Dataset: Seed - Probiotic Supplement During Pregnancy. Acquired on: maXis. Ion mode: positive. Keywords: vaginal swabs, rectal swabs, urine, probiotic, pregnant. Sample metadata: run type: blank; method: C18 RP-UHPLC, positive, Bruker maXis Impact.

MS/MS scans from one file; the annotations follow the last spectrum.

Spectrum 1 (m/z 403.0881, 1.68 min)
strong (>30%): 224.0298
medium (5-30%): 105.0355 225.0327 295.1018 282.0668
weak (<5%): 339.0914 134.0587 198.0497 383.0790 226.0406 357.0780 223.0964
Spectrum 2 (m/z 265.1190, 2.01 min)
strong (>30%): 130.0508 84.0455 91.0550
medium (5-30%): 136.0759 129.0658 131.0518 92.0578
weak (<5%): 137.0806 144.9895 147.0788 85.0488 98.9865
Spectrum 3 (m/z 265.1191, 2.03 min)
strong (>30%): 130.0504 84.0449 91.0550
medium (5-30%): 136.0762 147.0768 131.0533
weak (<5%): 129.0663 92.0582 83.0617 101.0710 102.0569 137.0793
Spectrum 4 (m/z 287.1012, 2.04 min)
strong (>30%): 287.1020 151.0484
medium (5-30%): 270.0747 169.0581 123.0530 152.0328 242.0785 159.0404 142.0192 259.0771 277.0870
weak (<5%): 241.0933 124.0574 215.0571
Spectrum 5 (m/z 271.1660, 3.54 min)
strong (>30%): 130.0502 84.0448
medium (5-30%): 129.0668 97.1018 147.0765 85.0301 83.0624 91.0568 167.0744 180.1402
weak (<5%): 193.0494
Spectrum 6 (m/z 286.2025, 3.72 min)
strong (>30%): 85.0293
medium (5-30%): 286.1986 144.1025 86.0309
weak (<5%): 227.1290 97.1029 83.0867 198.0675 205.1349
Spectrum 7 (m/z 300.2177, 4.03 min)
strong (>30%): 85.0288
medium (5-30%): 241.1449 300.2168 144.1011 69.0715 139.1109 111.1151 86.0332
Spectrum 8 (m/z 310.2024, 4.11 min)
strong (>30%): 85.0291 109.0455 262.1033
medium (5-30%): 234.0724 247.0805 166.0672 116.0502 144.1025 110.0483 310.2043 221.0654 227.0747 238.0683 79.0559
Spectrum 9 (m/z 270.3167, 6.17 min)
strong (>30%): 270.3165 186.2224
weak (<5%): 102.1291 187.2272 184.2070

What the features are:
1 (403.0881): Unassigned.
2 (265.1190): Putatively Phenylacetylglutamine (C13H16N2O4, [M+H]+): NC(=O)CCC(NC(=O)Cc1ccccc1)C(=O)O.
Peak assignments: 136.0759 C8H10NO+; 130.0508 C5H8NO3+; 129.0658 C5H9N2O2+; 91.0550 C7H7+ benzyl/tropylium; 84.0455 C4H6NO+
3 (265.1191): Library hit: Phenylacetylglutamine; C13H16N2O4; [M+H]+; NC(=O)CCC(NC(=O)Cc1ccccc1)C(=O)O.
Peak assignments: 147.0768 C5H11N2O3+; 136.0762 C8H10NO+; 130.0504 C5H8NO3+; 129.0663 C5H9N2O2+; 101.0710 C4H9N2O+; 91.0550 C7H7+ benzyl/tropylium; 84.0449 C4H6NO+; 83.0617 C4H7N2+
4 (287.1012): Phenylacetylglutamine, NC(=O)CCC(NC(=O)Cc1ccccc1)C(=O)O; C13H16N2O4, [M+Na]+. No standard was run. Class: Carboxylic acids and derivatives.
Structure candidates for C13H16N2O4 [M+Na]+, most likely first: Phenylacetylglutamine, NC(=O)CCC(NC(=O)Cc1ccccc1)C(=O)O 0.93; not listed 0.07
Peak assignments: 287.1020 precursor; 270.0747 C13H13NNaO4+ loss of NH3; 215.0571 C10H10NNaO3+•; 159.0404 C5H7N2O4+; 152.0328 C5H7NNaO3+; 151.0484 C5H8N2NaO2+; 123.0530 C4H8N2NaO+
5 (271.1660): Ion C13H23N2O4+, likely [M+H]+ of C13H22N2O4; structure open. Class: Carboxylic acids and derivatives.
Peak assignments: 147.0765 C5H11N2O3+; 130.0502 C5H8NO3+; 129.0668 C5H9N2O2+; 97.1018 C7H13+; 84.0448 C4H6NO+
6 (286.2025): acylcarnitine; CAR 8:1; C15H27NO4; [M+H]+.
Peak assignments: 144.1025 C7H14NO2+; 85.0293 C4H5O2+
7 (300.2177): The ion is C16H30NO4+. Class: Fatty Acyls.
Peak assignments: 300.2168 precursor; 241.1449 C13H21O4+ loss of C3H9N; 85.0288 C4H5O2+
8 (310.2024): [M+H]+ of CAR 10:3, C17H27NO4 (rule-based lipid annotation).
Peak assignments: 310.2043 precursor; 144.1025 C7H14NO2+; 116.0502 C8H6N+; 85.0291 C4H5O2+
9 (270.3167): The ion is C18H40N+. (p = 1.00).
Peak assignments: 270.3165 precursor; 186.2224 C12H28N+ loss of C6H12; 184.2070 C12H26N+ loss of C6H14; 102.1291 C6H16N+
